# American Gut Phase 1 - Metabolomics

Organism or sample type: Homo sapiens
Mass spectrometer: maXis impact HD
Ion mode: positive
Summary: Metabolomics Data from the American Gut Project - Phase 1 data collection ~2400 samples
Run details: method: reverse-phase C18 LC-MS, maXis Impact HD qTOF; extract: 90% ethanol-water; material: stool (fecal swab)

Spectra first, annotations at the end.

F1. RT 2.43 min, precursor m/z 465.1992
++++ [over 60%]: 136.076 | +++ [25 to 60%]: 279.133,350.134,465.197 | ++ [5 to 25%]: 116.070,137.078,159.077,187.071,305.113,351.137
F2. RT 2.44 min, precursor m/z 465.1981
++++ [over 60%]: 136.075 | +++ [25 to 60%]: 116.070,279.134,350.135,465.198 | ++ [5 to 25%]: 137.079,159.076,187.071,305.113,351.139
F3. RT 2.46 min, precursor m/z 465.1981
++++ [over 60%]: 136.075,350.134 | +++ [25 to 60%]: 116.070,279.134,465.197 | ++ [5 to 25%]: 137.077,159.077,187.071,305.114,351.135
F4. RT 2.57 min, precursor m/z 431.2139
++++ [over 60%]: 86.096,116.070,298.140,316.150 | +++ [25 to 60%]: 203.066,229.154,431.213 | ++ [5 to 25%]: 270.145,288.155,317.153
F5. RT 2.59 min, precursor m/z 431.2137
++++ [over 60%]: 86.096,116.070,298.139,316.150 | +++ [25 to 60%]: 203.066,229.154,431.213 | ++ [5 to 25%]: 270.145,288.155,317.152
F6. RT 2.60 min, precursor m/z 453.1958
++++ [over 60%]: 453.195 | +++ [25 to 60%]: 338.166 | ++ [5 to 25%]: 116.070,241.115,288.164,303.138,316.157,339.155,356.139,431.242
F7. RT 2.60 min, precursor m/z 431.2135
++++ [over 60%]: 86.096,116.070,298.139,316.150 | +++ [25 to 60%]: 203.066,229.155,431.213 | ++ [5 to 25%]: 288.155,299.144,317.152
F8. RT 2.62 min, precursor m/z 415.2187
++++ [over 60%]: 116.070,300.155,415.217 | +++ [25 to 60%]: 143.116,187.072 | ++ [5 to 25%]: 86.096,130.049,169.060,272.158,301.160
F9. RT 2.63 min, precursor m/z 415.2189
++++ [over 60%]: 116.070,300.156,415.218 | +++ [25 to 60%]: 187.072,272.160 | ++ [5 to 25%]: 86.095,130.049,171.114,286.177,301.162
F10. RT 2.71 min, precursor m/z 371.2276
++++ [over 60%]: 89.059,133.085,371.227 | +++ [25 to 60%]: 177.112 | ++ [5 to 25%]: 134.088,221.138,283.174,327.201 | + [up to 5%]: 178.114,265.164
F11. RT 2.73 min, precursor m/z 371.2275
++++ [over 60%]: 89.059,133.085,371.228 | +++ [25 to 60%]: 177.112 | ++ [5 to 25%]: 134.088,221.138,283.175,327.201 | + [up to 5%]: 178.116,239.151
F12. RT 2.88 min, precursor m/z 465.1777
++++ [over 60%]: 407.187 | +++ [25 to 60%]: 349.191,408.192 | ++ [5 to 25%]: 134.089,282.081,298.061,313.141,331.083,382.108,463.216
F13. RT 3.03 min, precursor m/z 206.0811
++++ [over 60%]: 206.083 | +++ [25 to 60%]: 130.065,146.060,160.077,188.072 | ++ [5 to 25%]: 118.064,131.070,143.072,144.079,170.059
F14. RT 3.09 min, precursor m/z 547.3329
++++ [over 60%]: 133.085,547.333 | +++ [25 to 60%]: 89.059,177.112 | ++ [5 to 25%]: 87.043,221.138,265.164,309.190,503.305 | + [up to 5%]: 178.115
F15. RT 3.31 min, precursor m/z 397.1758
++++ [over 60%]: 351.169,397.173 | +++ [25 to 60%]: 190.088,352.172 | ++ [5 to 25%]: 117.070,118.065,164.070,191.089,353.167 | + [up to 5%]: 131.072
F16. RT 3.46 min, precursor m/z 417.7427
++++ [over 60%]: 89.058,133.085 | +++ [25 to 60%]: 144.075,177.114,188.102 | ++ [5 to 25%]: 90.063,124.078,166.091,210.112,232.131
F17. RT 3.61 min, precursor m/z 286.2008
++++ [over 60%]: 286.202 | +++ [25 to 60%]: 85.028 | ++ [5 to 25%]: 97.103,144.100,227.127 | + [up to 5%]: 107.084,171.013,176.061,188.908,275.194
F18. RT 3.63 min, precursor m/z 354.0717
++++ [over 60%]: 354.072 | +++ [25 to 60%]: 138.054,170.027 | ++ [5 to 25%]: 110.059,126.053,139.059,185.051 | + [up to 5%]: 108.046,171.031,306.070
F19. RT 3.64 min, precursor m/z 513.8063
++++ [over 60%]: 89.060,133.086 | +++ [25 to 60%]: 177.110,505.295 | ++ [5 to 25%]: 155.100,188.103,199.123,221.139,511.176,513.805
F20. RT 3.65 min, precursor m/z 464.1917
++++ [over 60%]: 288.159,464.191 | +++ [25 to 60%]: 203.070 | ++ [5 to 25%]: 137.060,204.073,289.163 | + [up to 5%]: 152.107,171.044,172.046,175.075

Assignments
F1 (465.1992): Likely formula C21H28N4O8 ([M+H]+, ion C21H29N4O8+).
Peaks: 116.070: C5H10NO2+; 136.076: C8H10NO+; 187.071: C7H11N2O4+; 279.133: C14H19N2O4+; 305.113: C15H17N2O5+; 350.134: C16H20N3O6+; 465.197: precursor
F2 (465.1981): Likely formula C21H28N4O8 ([M+H]+, ion C21H29N4O8+).
Peaks: 116.070: C5H10NO2+; 136.075: C8H10NO+; 159.076: C6H11N2O3+; 187.071: C7H11N2O4+; 279.134: C14H19N2O4+; 305.113: C18H15N3O2+•; 465.198: precursor
F3 (465.1981): Likely formula C21H28N4O8 ([M+H]+, ion C21H29N4O8+).
Peaks: 116.070: C5H10NO2+; 136.075: C8H10NO+; 159.077: C6H11N2O3+; 187.071: C7H11N2O4+; 279.134: C14H19N2O4+; 305.114: C18H15N3O2+•; 465.197: precursor
F4 (431.2139): Likely formula C18H30N4O8 ([M+H]+, ion C18H31N4O8+). Likely class: Polypeptides.
Chance of each structure for C18H30N4O8 [M+H]+: CC(C)CC(NC(=O)C(CO)NC(=O)C(N)CC(=O)O)C(=O)N1CCCC1C(=O)O (in silico) 0.05; CCC(C)C(NC(=O)C(CO)NC(=O)C(N)CC(=O)O)C(=O)N1CCCC1C(=O)O (in silico) 0.05; other 0.90
Peaks: 86.096: C5H12N+; 116.070: C5H10NO2+; 203.066: C7H11N2O5+; 229.154: C11H21N2O3+; 270.145: C12H20N3O4+; 316.150: C13H22N3O6+; 431.213: precursor
F5 (431.2137): Likely formula C18H30N4O8 ([M+H]+, ion C18H31N4O8+). Likely class: Polypeptides.
Chance of each structure for C18H30N4O8 [M+H]+: CC(C)CC(NC(=O)C(CO)NC(=O)C(N)CC(=O)O)C(=O)N1CCCC1C(=O)O (in silico) 0.05; CCC(C)C(NC(=O)C(CO)NC(=O)C(N)CC(=O)O)C(=O)N1CCCC1C(=O)O (in silico) 0.05; other 0.90
Peaks: 86.096: C5H12N+; 116.070: C5H10NO2+; 203.066: C7H11N2O5+; 229.154: C11H21N2O3+; 270.145: C14H22O5+•; 288.155: C12H22N3O5+; 298.139: C13H20N3O5+; 316.150: C13H22N3O6+; 431.213: precursor
F6 (453.1958): Likely formula C18H30N4O8 ([M+Na]+, ion C18H30N4NaO8+). Likely class: Polypeptides. Another ion of the same compound would help confirm this.
Peaks: 116.070: C5H10NO2+; 241.115: C9H18N2NaO4+; 339.155: C16H23N2O6+
F7 (431.2135): Likely formula C18H30N4O8 ([M+H]+, ion C18H31N4O8+). Likely class: Polypeptides.
Chance of each structure for C18H30N4O8 [M+H]+: CC(C)CC(NC(=O)C(CO)NC(=O)C(N)CC(=O)O)C(=O)N1CCCC1C(=O)O (in silico) 0.05; CCC(C)C(NC(=O)C(CO)NC(=O)C(N)CC(=O)O)C(=O)N1CCCC1C(=O)O (in silico) 0.05; other 0.90
Peaks: 86.096: C5H12N+; 116.070: C5H10NO2+; 203.066: C7H11N2O5+; 229.155: C11H21N2O3+; 288.155: C12H22N3O5+; 298.139: C13H20N3O5+; 431.213: precursor
F8 (415.2187): Likely formula C18H30N4O7 ([M+H]+, ion C18H31N4O7+).
Peaks: 86.096: C5H12N+; 116.070: C5H10NO2+; 130.049: C5H8NO3+; 169.060: C7H9N2O3+; 415.217: precursor
F9 (415.2189): Likely formula C18H30N4O7 ([M+H]+, ion C18H31N4O7+).
Peaks: 86.095: C5H12N+; 116.070: C5H10NO2+; 130.049: C5H8NO3+; 272.160: C12H22N3O4+; 301.162: C15H25O6+; 415.218: precursor
F10 (371.2276): Ion formula C16H35O9+; adduct and structure open. Likely class: Organooxygen compounds.
Peaks: 89.059: C4H9O2+; 133.085: C6H13O3+; 177.112: C8H17O4+; 221.138: C10H21O5+; 265.164: C12H25O6+; 283.174: C12H27O7+ (loss of C4H8O2); 327.201: C14H31O8+ (loss of C2H4O); 371.227: precursor
F11 (371.2275): Ion formula C16H35O9+; adduct and structure open. Likely class: Organooxygen compounds.
Peaks: 89.059: C4H9O2+; 133.085: C6H13O3+; 177.112: C8H17O4+; 221.138: C10H21O5+; 283.175: C12H27O7+ (loss of C4H8O2); 327.201: C14H31O8+ (loss of C2H4O); 371.228: precursor
F12 (465.1777): No confident match or formula.
F13 (206.0811): [M+H]+ of Indolelactic acid (C11H11NO3); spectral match. O=C(O)C(O)Cc1c[nH]c2ccccc12. Class: Organoheterocyclic compounds / Indoles and derivatives.
Peaks: 118.064: C8H8N+ (piece *c1c[nH]c2ccccc12); 130.065: C9H8N+ indolylmethyl (quinolinium); 143.072: C10H9N+•; 146.060: C9H8NO+ (loss of C2H4O2); 170.059: C11H8NO+ (loss of 2 H2O); 206.083: precursor
F14 (547.3329): Ion formula C24H51O13+; adduct and structure open. Likely class: Organooxygen compounds.
Peaks: 87.043: C4H7O2+; 89.059: C4H9O2+; 133.085: C6H13O3+; 177.112: C8H17O4+; 221.138: C10H21O5+; 265.164: C12H25O6+; 309.190: C14H29O7+; 503.305: C22H47O12+ (loss of C2H4O); 547.333: precursor
F15 (397.1758): Benazeprilat, O=C(O)CN1C(=O)C(NC(CCc2ccccc2)C(=O)O)CCc2ccccc21 or a close isomer (C22H24N2O5, [M+H]+). Likely class: Carboxylic acids and derivatives.
Chance of each structure for C22H24N2O5 [M+H]+: Benazeprilat, O=C(O)CN1C(=O)C(NC(CCc2ccccc2)C(=O)O)CCc2ccccc21 0.95; other 0.05
Peaks: 117.070: C9H9+; 118.065: C8H8N+; 164.070: C9H10NO2+; 351.169: C21H23N2O3+ (loss of CH2O2); 397.173: precursor
F16 (417.7427): Not annotated.
F17 (286.2008): [M+H]+ of CAR 8:1, C15H27NO4 (rule-based lipid annotation).
Peaks: 85.028: C4H5O2+; 227.127: C12H19O4+ (loss of C3H9N); 286.202: precursor
F18 (354.0717): Level 3: C15H13F2N3O3S | [M+H]+ | 4'-O-Demethyl pantoprazole sulfide or isomer | COc1c(CSc2nc3ccc(OC(F)F)cc3[nH]2)[nH]ccc1=O.
Peaks: 108.046: C3H7FNO2+; 110.059: C6H8NO+; 138.054: C7H8NO2+; 170.027: C4H9FNO3S+; 354.072: precursor
F19 (513.8063): No confident match or formula.
F20 (464.1917): Likely formula C23H29NO9 ([M+H]+, ion C23H30NO9+). Likely class: Organooxygen compounds.
Chance of each structure for C23H29NO9 [M+H]+: COc1cc(C=CC=CC(=O)N2CCCCC2)ccc1OC1OC(C(=O)O)C(O)C(O)C1O (in silico) 0.21; COc1ccc(C=CC=CC(=O)N2CCCCC2)cc1OC1OC(C(=O)O)C(O)C(O)C1O (in silico) 0.03; other 0.76
Peaks: 137.060: C8H9O2+; 171.044: C11H7O2+; 175.075: C11H11O2+; 203.070: C12H11O3+; 288.159: C17H22NO3+; 464.191: precursor
